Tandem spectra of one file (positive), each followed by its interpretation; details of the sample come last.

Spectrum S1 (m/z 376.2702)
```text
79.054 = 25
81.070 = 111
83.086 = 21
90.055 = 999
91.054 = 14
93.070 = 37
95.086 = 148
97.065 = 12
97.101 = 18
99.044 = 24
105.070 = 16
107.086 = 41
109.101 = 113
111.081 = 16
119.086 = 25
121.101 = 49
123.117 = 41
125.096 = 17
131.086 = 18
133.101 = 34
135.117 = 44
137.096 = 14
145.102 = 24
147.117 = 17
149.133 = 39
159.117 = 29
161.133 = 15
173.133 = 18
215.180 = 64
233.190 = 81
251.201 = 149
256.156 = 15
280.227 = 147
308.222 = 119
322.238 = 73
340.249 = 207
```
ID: C19H38NO6+; most likely C19H37NO6 as [M+H]+. No structure assigned. Class: Carboxylic acids and derivatives. Retention time: 361 s.
Annotated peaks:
- 340.249 C19H34NO4+
- 322.238 C19H32NO3+
- 308.222 C18H30NO3+
- 280.227 C17H30NO2+
- 251.201 C16H27O2+
- 233.190 C16H25O+
- 215.180 C16H23+
- 135.117 C10H15+
- 123.117 C9H15+
- 121.101 C9H13+
- 109.101 C8H13+
- 107.086 C8H11+
- 95.086 C7H11+
- 90.055 C3H8NO2+
- 81.070 C6H9+

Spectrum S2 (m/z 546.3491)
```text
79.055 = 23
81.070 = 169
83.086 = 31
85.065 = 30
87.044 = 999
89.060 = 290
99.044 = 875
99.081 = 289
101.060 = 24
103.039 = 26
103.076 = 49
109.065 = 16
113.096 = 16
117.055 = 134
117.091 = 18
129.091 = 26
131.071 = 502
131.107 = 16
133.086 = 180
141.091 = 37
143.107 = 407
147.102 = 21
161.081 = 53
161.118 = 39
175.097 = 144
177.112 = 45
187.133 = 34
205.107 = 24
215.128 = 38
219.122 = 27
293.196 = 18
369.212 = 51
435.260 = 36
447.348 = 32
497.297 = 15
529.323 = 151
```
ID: C24H52NO12+; most likely C24H48O12 as [M+NH4]+. No structure assigned. Retention time: 362 s.
Annotated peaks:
- 529.323 C24H49O12+
- 369.212 C16H33O9+
- 177.112 C8H17O4+
- 175.097 C8H15O4+
- 161.081 C7H13O4+
- 143.107 C8H15O2+
- 131.071 C6H11O3+
- 117.055 C5H9O3+
- 103.076 C5H11O2+
- 99.081 C6H11O+
- 99.044 C5H7O2+
- 89.060 C4H9O2+
- 87.044 C4H7O2+
- 81.070 C6H9+

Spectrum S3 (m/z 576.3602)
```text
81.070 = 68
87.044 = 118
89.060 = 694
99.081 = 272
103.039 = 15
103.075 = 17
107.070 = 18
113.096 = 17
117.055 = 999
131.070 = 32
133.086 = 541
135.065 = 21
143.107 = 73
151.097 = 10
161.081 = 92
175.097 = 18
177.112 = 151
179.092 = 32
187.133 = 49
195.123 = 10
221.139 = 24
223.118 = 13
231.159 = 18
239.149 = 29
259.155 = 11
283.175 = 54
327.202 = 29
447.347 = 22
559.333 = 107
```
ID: C25H54NO13+; most likely C25H50O13 as [M+NH4]+. No structure assigned. Retention time: 361 s.
Annotated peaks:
- 559.333 C25H51O13+
- 283.175 C12H27O7+
- 187.133 C10H19O3+
- 177.112 C8H17O4+
- 161.081 C7H13O4+
- 143.107 C8H15O2+
- 117.055 C5H9O3+
- 99.081 C6H11O+
- 89.060 C4H9O2+
- 87.044 C4H7O2+
- 81.070 C6H9+

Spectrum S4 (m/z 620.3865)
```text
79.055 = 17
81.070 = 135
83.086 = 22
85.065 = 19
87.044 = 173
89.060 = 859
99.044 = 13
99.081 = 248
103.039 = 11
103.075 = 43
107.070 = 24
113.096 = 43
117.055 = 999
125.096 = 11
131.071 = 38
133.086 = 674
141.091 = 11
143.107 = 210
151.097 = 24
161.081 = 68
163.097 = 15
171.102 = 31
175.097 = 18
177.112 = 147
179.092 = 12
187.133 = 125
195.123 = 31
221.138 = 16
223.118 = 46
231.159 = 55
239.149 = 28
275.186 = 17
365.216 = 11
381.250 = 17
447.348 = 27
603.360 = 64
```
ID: C27H58NO14+; most likely C27H54O14 as [M+NH4]+. No structure assigned. Retention time: 371 s.
Annotated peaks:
- 603.360 C27H55O14+
- 231.159 C12H23O4+
- 223.118 C9H19O6+
- 187.133 C10H19O3+
- 177.112 C8H17O4+
- 161.081 C7H13O4+
- 143.107 C8H15O2+
- 117.055 C5H9O3+
- 113.096 C7H13O+
- 103.075 C5H11O2+
- 99.081 C6H11O+
- 89.060 C4H9O2+
- 87.044 C4H7O2+
- 81.070 C6H9+

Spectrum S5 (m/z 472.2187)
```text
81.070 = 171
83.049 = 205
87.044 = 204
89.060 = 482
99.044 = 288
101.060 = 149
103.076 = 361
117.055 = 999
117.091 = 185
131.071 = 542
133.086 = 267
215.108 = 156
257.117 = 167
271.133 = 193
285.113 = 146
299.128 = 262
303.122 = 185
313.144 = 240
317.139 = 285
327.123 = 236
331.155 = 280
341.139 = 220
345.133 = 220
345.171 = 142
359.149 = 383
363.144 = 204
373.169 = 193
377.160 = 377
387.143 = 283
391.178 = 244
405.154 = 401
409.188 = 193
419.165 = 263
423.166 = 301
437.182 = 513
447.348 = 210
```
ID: C22H34NO10+; most likely C22H30O10 as [M+NH4]+. No structure assigned. Retention time: 387 s.
Annotated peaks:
- 437.182 C22H29O9+
- 423.166 C21H27O9+
- 405.154 C21H25O8+
- 377.160 C20H25O7+
- 363.144 C19H23O7+
- 359.149 C20H23O6+
- 345.133 C19H21O6+
- 341.139 C20H21O5+
- 331.155 C19H23O5+
- 327.123 C19H19O5+
- 313.144 C19H21O4+
- 257.117 C16H17O3+
- 215.108 C14H15O2+
- 131.071 C6H11O3+
- 117.091 C6H13O2+
- 117.055 C5H9O3+
- 103.076 C5H11O2+
- 101.060 C5H9O2+
- 99.044 C5H7O2+
- 89.060 C4H9O2+
- 87.044 C4H7O2+
- 83.049 C5H7O+
- 81.070 C6H9+

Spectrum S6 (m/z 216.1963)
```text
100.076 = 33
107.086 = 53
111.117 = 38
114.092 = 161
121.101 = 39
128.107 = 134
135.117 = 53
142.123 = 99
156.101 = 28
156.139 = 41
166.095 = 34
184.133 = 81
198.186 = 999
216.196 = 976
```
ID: Ion formula C12H26NO2+; adduct and structure open. Retention time: 388 s.
Annotated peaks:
- 216.196 precursor
- 198.186 C12H24NO+
- 156.139 C9H18NO+
- 142.123 C8H16NO+
- 135.117 C10H15+
- 128.107 C7H14NO+
- 114.092 C6H12NO+
- 107.086 C8H11+

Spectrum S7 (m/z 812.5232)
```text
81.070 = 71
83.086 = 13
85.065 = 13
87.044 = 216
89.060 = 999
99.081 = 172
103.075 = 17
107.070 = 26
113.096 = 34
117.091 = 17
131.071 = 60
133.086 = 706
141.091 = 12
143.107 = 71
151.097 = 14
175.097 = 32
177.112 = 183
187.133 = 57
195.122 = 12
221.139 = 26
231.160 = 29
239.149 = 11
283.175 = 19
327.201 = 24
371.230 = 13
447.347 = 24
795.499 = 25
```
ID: C36H78NO18+; most likely C36H74O18 as [M+NH4]+. No structure assigned. Class: Organooxygen compounds. Retention time: 354 s.
Chance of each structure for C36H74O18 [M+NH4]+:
- CCC(COCCOCCOCCOCCOCCO)(COCCOCCOCCOCCOCCO)COCCOCCOCCOCCOCCO: 30%
- CCC(COCCOCCOCCOCCO)(COCCOCCOCCOCCO)COCCOCCOCCOCCOCCOCCOCCO (in silico): 5%
- CCC(CO)(COCCOCCOCCOCCOCCOCCOCCO)COCCOCCOCCOCCOCCOCCOCCOCCO (in silico): 4%
- something else: 61%
Annotated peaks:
- 187.133 C10H19O3+
- 177.112 C8H17O4+
- 143.107 C8H15O2+
- 131.071 C6H11O3+
- 99.081 C6H11O+
- 89.060 C4H9O2+
- 87.044 C4H7O2+
- 81.070 C6H9+

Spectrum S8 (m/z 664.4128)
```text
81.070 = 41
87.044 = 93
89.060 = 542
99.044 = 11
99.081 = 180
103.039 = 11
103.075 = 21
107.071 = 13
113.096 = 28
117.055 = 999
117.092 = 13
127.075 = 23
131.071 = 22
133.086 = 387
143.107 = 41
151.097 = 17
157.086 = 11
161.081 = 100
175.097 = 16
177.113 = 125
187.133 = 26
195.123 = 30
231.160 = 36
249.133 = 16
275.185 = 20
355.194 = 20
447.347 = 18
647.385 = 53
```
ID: C29H62NO15+; most likely C29H58O15 as [M+NH4]+. No structure assigned. Retention time: 370 s.
Annotated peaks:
- 647.385 C29H59O15+
- 177.113 C8H17O4+
- 161.081 C7H13O4+
- 143.107 C8H15O2+
- 117.055 C5H9O3+
- 99.081 C6H11O+
- 89.060 C4H9O2+
- 87.044 C4H7O2+
- 81.070 C6H9+

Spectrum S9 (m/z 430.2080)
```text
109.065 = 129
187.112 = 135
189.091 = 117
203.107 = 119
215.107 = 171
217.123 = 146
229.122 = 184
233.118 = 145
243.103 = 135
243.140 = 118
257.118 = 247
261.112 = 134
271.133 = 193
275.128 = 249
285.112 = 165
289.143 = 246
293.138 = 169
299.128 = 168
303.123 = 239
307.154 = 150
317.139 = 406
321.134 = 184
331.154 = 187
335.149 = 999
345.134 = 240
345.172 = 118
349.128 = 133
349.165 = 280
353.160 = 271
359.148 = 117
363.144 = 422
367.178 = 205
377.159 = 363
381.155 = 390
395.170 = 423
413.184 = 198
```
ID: C20H32NO9+; most likely C20H28O9 as [M+NH4]+. No structure assigned. Retention time: 380 s.
Annotated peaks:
- 395.170 C20H27O8+
- 381.155 C19H25O8+
- 377.159 C20H25O7+
- 363.144 C19H23O7+
- 359.148 C20H23O6+
- 353.160 C18H25O7+
- 349.165 C19H25O6+
- 349.128 C18H21O7+
- 345.134 C19H21O6+
- 335.149 C18H23O6+
- 331.154 C19H23O5+
- 321.134 C17H21O6+
- 317.139 C18H21O5+
- 307.154 C17H23O5+
- 303.123 C17H19O5+
- 299.128 C18H19O4+
- 293.138 C16H21O5+
- 289.143 C17H21O4+
- 285.112 C17H17O4+
- 271.133 C17H19O3+
- 233.118 C14H17O3+
- 229.122 C15H17O2+
- 217.123 C14H17O2+
- 215.107 C14H15O2+
- 203.107 C13H15O2+
- 189.091 C12H13O2+
- 187.112 C13H15O+
- 109.065 C7H9O+

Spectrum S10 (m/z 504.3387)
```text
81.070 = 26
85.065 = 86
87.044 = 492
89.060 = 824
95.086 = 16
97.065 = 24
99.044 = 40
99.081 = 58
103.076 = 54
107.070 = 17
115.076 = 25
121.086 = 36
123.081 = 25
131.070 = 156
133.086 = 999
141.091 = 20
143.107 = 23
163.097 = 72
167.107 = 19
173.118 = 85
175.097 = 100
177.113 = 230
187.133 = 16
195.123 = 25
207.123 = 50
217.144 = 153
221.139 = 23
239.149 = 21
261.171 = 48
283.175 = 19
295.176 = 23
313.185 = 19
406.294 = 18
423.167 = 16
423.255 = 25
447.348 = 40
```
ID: C22H50NO11+; most likely C22H46O11 as [M+NH4]+. No structure assigned. Class: Organooxygen compounds. Retention time: 353 s.
Annotated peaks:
- 261.171 C13H25O5+
- 217.144 C11H21O4+
- 207.123 C9H19O5+
- 177.113 C8H17O4+
- 175.097 C8H15O4+
- 173.118 C9H17O3+
- 163.097 C7H15O4+
- 131.070 C6H11O3+
- 103.076 C5H11O2+
- 99.081 C6H11O+
- 99.044 C5H7O2+
- 89.060 C4H9O2+
- 87.044 C4H7O2+
- 85.065 C5H9O+

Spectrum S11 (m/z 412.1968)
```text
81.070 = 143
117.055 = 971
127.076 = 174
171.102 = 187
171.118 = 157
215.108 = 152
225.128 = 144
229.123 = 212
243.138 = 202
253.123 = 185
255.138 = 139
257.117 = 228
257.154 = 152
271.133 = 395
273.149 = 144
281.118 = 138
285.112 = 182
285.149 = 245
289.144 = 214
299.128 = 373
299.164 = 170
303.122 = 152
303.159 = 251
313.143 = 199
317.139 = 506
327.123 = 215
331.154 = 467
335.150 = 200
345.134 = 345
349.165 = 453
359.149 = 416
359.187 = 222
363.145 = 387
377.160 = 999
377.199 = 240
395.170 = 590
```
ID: C20H30NO8+; most likely C20H26O8 as [M+NH4]+. No structure assigned. Retention time: 384 s.
Annotated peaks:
- 395.170 C20H27O8+
- 377.160 C20H25O7+
- 363.145 C19H23O7+
- 359.149 C20H23O6+
- 349.165 C19H25O6+
- 345.134 C19H21O6+
- 335.150 C18H23O6+
- 331.154 C19H23O5+
- 327.123 C19H19O5+
- 317.139 C18H21O5+
- 313.143 C19H21O4+
- 303.159 C18H23O4+
- 303.122 C17H19O5+
- 299.164 C19H23O3+
- 299.128 C18H19O4+
- 289.144 C17H21O4+
- 285.149 C18H21O3+
- 285.112 C17H17O4+
- 281.118 C18H17O3+
- 273.149 C17H21O3+
- 271.133 C17H19O3+
- 257.154 C17H21O2+
- 255.138 C17H19O2+
- 253.123 C17H17O2+
- 243.138 C16H19O2+
- 229.123 C15H17O2+
- 225.128 C16H17O+
- 215.108 C14H15O2+
- 171.118 C13H15+
- 171.102 C9H15O3+
- 127.076 C7H11O2+
- 117.055 C5H9O3+
- 81.070 C6H9+

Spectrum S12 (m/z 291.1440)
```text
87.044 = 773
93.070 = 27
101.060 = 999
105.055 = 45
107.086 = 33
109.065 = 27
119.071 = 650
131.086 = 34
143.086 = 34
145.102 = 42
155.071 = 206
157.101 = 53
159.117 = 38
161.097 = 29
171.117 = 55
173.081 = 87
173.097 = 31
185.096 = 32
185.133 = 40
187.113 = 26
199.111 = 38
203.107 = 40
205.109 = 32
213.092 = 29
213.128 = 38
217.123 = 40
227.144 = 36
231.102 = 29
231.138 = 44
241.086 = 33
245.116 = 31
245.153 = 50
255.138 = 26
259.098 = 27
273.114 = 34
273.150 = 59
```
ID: C13H23O7+; most likely C13H22O7 as [M+H]+. No structure assigned. Retention time: 374 s.
Annotated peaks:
- 173.081 C8H13O4+
- 157.101 C12H13+
- 155.071 C8H11O3+
- 145.102 C11H13+
- 119.071 C5H11O3+
- 105.055 C4H9O3+
- 101.060 C5H9O2+
- 87.044 C4H7O2+

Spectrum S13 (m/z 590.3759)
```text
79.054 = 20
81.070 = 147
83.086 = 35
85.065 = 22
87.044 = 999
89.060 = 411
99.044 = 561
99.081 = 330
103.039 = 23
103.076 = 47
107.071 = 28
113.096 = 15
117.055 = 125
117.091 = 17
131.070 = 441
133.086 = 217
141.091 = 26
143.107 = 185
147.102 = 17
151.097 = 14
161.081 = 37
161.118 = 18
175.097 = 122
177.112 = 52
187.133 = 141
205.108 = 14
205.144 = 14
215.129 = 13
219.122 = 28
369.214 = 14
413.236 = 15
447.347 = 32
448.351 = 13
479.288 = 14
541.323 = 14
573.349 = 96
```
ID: C26H56NO13+; most likely C26H52O13 as [M+NH4]+. No structure assigned. Retention time: 369 s.
Annotated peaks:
- 573.349 C26H53O13+
- 187.133 C10H19O3+
- 177.112 C8H17O4+
- 175.097 C8H15O4+
- 143.107 C8H15O2+
- 131.070 C6H11O3+
- 117.055 C5H9O3+
- 103.076 C5H11O2+
- 99.081 C6H11O+
- 99.044 C5H7O2+
- 89.060 C4H9O2+
- 87.044 C4H7O2+
- 81.070 C6H9+

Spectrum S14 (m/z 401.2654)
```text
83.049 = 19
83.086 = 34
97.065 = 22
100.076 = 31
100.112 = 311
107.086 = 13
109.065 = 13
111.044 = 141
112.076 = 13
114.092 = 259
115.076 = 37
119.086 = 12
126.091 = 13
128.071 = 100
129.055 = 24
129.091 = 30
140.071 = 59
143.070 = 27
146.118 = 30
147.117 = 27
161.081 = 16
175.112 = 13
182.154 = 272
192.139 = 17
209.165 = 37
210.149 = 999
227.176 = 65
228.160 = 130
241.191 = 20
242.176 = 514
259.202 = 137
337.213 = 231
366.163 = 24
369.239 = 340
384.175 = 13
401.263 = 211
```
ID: C20H37N2O6+; most likely C20H36N2O6 as [M+H]+. No structure assigned. Retention time: 379 s.
Chance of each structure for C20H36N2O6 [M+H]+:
- COC(=O)CCCCC(=O)NCCCCCCNC(=O)CCCCC(=O)OC: 24%
- O=C(O)CCCCCC(=O)NCCCCCCNC(=O)CCCCCC(=O)O: 3%
- something else: 73%
Annotated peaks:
- 401.263 precursor
- 369.239 C19H33N2O5+
- 337.213 C18H29N2O4+
- 259.202 C13H27N2O3+
- 242.176 C13H24NO3+
- 228.160 C12H22NO3+
- 227.176 C12H23N2O2+
- 210.149 C12H20NO2+
- 182.154 C11H20NO+
- 140.071 C7H10NO2+
- 128.071 C6H10NO2+
- 114.092 C6H12NO+
- 111.044 C6H7O2+
- 100.112 C6H14N+

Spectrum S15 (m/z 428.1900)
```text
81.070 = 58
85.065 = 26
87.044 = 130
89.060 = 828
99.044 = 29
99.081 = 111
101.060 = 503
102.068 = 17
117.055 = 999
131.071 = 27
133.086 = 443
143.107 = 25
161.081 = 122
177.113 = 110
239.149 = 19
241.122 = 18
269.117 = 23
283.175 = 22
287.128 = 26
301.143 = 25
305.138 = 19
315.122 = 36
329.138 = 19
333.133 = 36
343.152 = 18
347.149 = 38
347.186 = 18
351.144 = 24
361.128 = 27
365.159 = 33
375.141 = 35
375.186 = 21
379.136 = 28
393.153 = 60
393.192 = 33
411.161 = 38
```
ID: C20H30NO9+; most likely C20H26O9 as [M+NH4]+. No structure assigned. Retention time: 357 s.
Annotated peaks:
- 177.113 C8H17O4+
- 161.081 C7H13O4+
- 117.055 C5H9O3+
- 101.060 C5H9O2+
- 99.081 C6H11O+
- 89.060 C4H9O2+
- 87.044 C4H7O2+
- 81.070 C6H9+

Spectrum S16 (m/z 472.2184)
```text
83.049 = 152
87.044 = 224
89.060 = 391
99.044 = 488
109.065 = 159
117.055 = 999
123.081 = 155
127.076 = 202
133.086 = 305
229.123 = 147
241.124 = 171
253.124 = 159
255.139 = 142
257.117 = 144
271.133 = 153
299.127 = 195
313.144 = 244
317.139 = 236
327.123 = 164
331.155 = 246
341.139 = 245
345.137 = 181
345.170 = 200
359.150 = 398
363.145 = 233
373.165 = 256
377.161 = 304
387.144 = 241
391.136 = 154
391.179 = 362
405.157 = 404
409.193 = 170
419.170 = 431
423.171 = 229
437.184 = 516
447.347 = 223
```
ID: C22H34NO10+; most likely C22H30O10 as [M+NH4]+. No structure assigned. Retention time: 357 s.
Annotated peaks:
- 419.170 C22H27O8+
- 387.144 C21H23O7+
- 377.161 C20H25O7+
- 373.165 C21H25O6+
- 363.145 C19H23O7+
- 359.150 C20H23O6+
- 345.170 C20H25O5+
- 341.139 C20H21O5+
- 331.155 C19H23O5+
- 327.123 C19H19O5+
- 313.144 C19H21O4+
- 257.117 C16H17O3+
- 255.139 C17H19O2+
- 229.123 C15H17O2+
- 127.076 C7H11O2+
- 123.081 C8H11O+
- 117.055 C5H9O3+
- 109.065 C7H9O+
- 99.044 C5H7O2+
- 89.060 C4H9O2+
- 87.044 C4H7O2+
- 83.049 C5H7O+

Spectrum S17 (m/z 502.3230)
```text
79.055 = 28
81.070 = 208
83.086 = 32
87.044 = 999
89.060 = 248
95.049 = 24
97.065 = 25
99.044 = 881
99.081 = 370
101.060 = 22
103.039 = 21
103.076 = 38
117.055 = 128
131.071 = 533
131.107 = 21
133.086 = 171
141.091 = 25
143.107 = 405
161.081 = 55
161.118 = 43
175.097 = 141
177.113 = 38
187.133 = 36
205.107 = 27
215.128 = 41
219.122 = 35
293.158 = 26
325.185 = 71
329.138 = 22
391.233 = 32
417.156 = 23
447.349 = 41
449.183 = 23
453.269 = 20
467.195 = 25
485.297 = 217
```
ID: C22H48NO11+; most likely C22H44O11 as [M+NH4]+. No structure assigned. Retention time: 355 s.
Annotated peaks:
- 485.297 C22H45O11+
- 325.185 C14H29O8+
- 215.128 C11H19O4+
- 175.097 C8H15O4+
- 161.118 C8H17O3+
- 161.081 C7H13O4+
- 143.107 C8H15O2+
- 131.071 C6H11O3+
- 117.055 C5H9O3+
- 99.081 C6H11O+
- 99.044 C5H7O2+
- 89.060 C4H9O2+
- 87.044 C4H7O2+
- 81.070 C6H9+

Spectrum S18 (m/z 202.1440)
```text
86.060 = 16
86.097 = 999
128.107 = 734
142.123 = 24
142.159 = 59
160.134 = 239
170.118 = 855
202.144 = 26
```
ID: Ion formula C10H20NO3+; adduct and structure open. Retention time: 359 s.
Annotated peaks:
- 202.144 precursor
- 170.118 C9H16NO2+
- 160.134 C8H18NO2+
- 128.107 C7H14NO+
- 86.097 C5H12N+

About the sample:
Source given for the study: environmental samples
Instrument: Q Exactive
Study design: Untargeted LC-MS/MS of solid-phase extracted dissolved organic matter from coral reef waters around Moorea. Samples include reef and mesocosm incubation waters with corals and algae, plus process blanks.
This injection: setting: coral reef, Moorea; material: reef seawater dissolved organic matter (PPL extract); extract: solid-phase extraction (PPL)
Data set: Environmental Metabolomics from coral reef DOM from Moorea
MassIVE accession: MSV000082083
